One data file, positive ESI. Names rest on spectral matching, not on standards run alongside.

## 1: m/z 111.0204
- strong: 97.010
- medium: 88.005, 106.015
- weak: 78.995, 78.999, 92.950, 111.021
Unknown. It comes off at 51.1 min.

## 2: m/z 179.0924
- strong: 137.082 [C6H9N4+ (C2H2O lost)]
- medium: 95.061 [C5H7N2+ (C3H4N2O lost)], 179.092 [C8H11N4O+ precursor]
- weak: 68.050 [C4H6N+], 110.072, 120.056 [C6H6N3+ (C2H5NO lost)], 161.082
Likely formula C8H10N4O ([M+H]+, ion C8H11N4O+). Estimated probability 0.91. It comes off at 54.9 min.

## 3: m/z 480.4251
- strong: 89.060, 463.399 [C26H55O6+ (NH3 lost)]
- medium: 57.071 [C4H9+], 71.086 [C5H11+], 85.102 [C6H13+], 133.086
- weak: 55.037, 55.055 [C4H7+], 68.942, 71.083, 73.066 [C4H9O+], 177.111, 193.089, 231.098, 239.149 [C10H23O6+], 265.908, 463.337
Likely formula C26H54O6 ([M+NH4]+, ion C26H58NO6+). Likely class: Organooxygen compounds. Estimated probability 0.94. It comes off at 47.8 min.
Chance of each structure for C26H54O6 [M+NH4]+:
2-[2-[2-[2-(2-hexadecoxyethoxy)ethoxy]ethoxy]ethoxy]ethanol, CCCCCCCCCCCCCCCCOCCOCCOCCOCCOCCO, p=0.30
not listed, p=0.70

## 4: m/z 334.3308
- strong: 89.060, 107.071 [C4H11O3+]
- medium: 57.071 [C4H9+], 71.086 [C5H11+], 85.102 [C6H13+], 317.305
- weak: 97.101, 272.225, 316.017
Likely formula C19H40O3 ([M+NH4]+, ion C19H44NO3+). Likely class: Organooxygen compounds. Estimated probability 0.91. It comes off at 46.1 min.
Chance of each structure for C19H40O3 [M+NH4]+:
2-(2-pentadecoxyethoxy)ethanol, CCCCCCCCCCCCCCCOCCOCCO, p=0.38
CC(C)CCCCCCCCCCCCOCCOCCO (in silico), p=0.06
2-[2-(3,7,11-trimethyldodecoxy)ethoxy]ethanol, CC(C)CCCC(C)CCCC(C)CCOCCOCCO, p=0.04
not listed, p=0.52

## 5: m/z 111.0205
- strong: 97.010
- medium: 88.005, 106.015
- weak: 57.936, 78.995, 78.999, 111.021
Not annotated. It comes off at 52.6 min.

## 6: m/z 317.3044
- strong: 57.071 [C4H9+], 71.086 [C5H11+], 89.060, 107.071 [C4H11O3+]
- medium: 85.102 [C6H13+]
- weak: 97.102, 99.117, 317.305 [C19H41O3+ precursor]
Likely formula C19H40O3 ([M+H]+, ion C19H41O3+). Estimated probability 0.96. It comes off at 46.1 min.
Chance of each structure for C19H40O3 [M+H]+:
2-(2-pentadecoxyethoxy)ethanol, CCCCCCCCCCCCCCCOCCOCCO, p=0.25
CC(C)CCCCCCCCCCCCOCCOCCO (in silico), p=0.04
2-[2-(3,7,11-trimethyldodecoxy)ethoxy]ethanol, CC(C)CCCC(C)CCCC(C)CCOCCOCCO, p=0.03
not listed, p=0.68

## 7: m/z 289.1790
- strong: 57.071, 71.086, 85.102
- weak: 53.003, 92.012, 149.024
No confident match or formula. It comes off at 53.9 min.

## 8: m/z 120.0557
- strong: 79.030 [C4H3N2+ (C2H3N lost)], 93.045 [C5H5N2+ (HCN lost)], 120.056 [C6H6N3+ precursor]
- weak: 52.019 [C3H2N+ (C3H4N2 lost)], 66.035, 68.050, 80.037
Composition C6H6N3+; not identified further. Estimated probability 1.00. It comes off at 54.9 min.

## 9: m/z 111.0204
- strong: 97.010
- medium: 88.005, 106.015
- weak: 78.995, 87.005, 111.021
Not annotated. It comes off at 47.0 min.

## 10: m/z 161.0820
- strong: 120.056 [C6H6N3+ (C2H3N lost)], 161.082 [C8H9N4+ precursor]
- medium: 68.050 [C4H6N+ (C4H3N3 lost)], 79.030 [C4H3N2+ (C4H6N2 lost)], 93.045 [C5H5N2+ (C3H4N2 lost)], 96.045, 121.063 [C6H7N3+•]
- weak: 52.019, 54.035 [C3H4N+], 66.035 [C4H4N+ (C4H5N3 lost)], 67.030 [C3H3N2+ (C5H6N2 lost)], 69.045 [C3H5N2+ (C5H4N2 lost)], 92.050 [C6H6N+ (C2H3N3 lost)], 94.040, 95.061 [C5H7N2+ (C3H2N2 lost)], 107.061 [C6H7N2+ (C2H2N2 lost)], 108.056 [C5H6N3+ (C3H3N lost)], 111.055, 119.060 [C7H7N2+ (CH2N2 lost)], 134.071 [C7H8N3+ (HCN lost)], 136.050, 138.066
Composition C8H9N4+; not identified further. Estimated probability 1.00. It comes off at 54.8 min.

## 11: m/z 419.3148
- strong: 57.071 [C4H9+], 71.086 [C5H11+], 149.023 [C8H5O3+]
- medium: 85.102 [C6H13+]
- weak: 53.003, 127.148, 167.034, 275.165
Neutral formula C26H42O4 ([M+H]+); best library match Diisononyl phthalate, SMILES C(CCCCOC(=O)c1ccccc1C(=O)OCCCCCCC(C)C)CC(C)C. A positional isomer or stereoisomer could give the same spectrum. Belongs to Benzenoids / Benzene and substituted derivatives. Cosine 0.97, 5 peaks. It comes off at 50.3 min.

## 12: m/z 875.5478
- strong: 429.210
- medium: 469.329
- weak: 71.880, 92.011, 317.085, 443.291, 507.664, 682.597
Unassigned. It comes off at 47.6 min.

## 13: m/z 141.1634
- strong: 57.071 [C4H9+ (C6H12 lost)], 71.086 [C5H11+ (C5H10 lost)]
- medium: 85.102 [C6H13+ (C4H8 lost)], 118.968
- weak: 59.931, 71.883, 92.013, 116.972, 117.960
Composition C10H21+; not identified further. Estimated probability 0.99. It comes off at 54.6 min.

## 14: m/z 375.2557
- strong: 105.001 [C3H5O2S+], 151.006 [C4H7O4S+]
- medium: 57.071 [C4H9+], 71.086 [C5H11+], 77.006 [C2H5OS+]
- weak: 50.916, 50.958, 62.987, 92.013, 120.104, 123.011 [C3H7O3S+], 132.996 [C4H5O3S+], 163.996, 175.024
Likely formula C20H38O4S ([M+H]+, ion C20H39O4S+). Estimated probability 0.97. It comes off at 46.2 min.

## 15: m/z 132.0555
- strong: 91.030 [C5H3N2+ (C2H3N lost)]
- medium: 132.056 [C7H6N3+ precursor]
- weak: 64.019, 80.050, 82.029, 105.045 [C6H5N2+ (HCN lost)]
Composition C7H6N3+; not identified further. Estimated probability 1.00. It comes off at 54.9 min.

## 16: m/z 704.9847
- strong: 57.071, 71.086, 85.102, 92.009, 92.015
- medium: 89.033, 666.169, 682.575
Unknown. It comes off at 47.1 min.

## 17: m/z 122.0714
- strong: 122.072 [C6H8N3+ precursor]
- medium: 54.035 [C3H4N+ (C3H4N2 lost)], 81.045 [C4H5N2+ (C2H3N lost)]
- weak: 52.019, 55.030, 56.038, 67.030 [C3H3N2+ (C3H5N lost)], 68.050 [C4H6N+ (C2H2N2 lost)], 70.066, 80.038 [C4H4N2+•], 80.050, 82.049, 82.053, 93.045 [C5H5N2+ (CH3N lost)], 95.061 [C5H7N2+ (HCN lost)], 105.045 [C6H5N2+ (NH3 lost)]
Composition C6H8N3+; not identified further. Estimated probability 1.00. It comes off at 54.8 min.

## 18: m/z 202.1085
- strong: 161.082 [C8H9N4+ (C2H3N lost)]
- weak: 68.050, 93.045 [C5H5N2+], 119.060, 120.056 [C6H6N3+ (C4H6N2 lost)], 121.063, 134.071, 179.092, 202.108 [C10H12N5+ precursor]
Composition C10H12N5+; not identified further. Estimated probability 0.99. It comes off at 54.9 min.

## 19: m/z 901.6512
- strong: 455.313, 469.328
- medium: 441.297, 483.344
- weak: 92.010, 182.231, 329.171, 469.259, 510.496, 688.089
No confident match or formula. It comes off at 51.3 min.

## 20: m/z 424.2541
- strong: 136.973 [C3H5O2S2+], 182.978 [C4H7O4S2+]
- medium: 57.071 [C4H9+], 71.086 [C5H11+]
- weak: 78.968 [CH3S2+], 92.012, 106.962, 108.978 [C2H5OS2+], 164.967 [C4H5O3S2+], 295.104 [C12H23O4S2+], 407.229
Likely formula C20H38O4S2 ([M+NH4]+, ion C20H42NO4S2+). Estimated probability 0.93. It comes off at 47.2 min.
Chance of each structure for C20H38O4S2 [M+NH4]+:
CCCCC(CC)COC(=O)CSSCC(=O)OCC(CC)CCCC, p=0.21
CC(C)CCCCCOC(=O)CSSCC(=O)OCCCCCC(C)C, p=0.07
octyl 2-[(2-octoxy-2-oxoethyl)disulfanyl]acetate, CCCCCCCCOC(=O)CSSCC(=O)OCCCCCCCC, p=0.04
CCCCCC(CC)OC(=O)CSSCC(=O)OC(CC)CCCCC, p=0.04
not listed, p=0.64

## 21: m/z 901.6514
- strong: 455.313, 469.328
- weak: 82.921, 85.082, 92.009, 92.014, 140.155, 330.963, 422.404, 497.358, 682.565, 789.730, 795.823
Not annotated. It comes off at 49.0 min.

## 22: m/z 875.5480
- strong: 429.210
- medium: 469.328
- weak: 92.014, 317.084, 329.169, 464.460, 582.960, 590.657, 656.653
Unassigned. It comes off at 47.4 min.

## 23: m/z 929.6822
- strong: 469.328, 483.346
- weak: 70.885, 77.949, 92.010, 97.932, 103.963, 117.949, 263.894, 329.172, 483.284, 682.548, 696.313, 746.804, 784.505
Not annotated. It comes off at 48.1 min.

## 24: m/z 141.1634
- strong: 57.071 [C4H9+ (C6H12 lost)], 71.086 [C5H11+ (C5H10 lost)], 118.968
- medium: 59.931, 85.102 [C6H13+ (C4H8 lost)]
- weak: 53.003, 92.011, 116.971, 117.960
Composition C10H21+; not identified further. Estimated probability 0.99. It comes off at 53.9 min.

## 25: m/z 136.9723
- strong: 78.968 [CH3S2+ (C2H2O2 lost)]
- weak: 55.935, 62.991 [CH3OS+ (C2H2OS lost)], 108.977 [C2H5OS2+ (CO lost)], 122.084
Composition C3H5O2S2+; not identified further. May be an in-source fragment. Estimated probability 0.97. It comes off at 47.1 min.

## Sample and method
Mass spectrometer: Q Exactive
Run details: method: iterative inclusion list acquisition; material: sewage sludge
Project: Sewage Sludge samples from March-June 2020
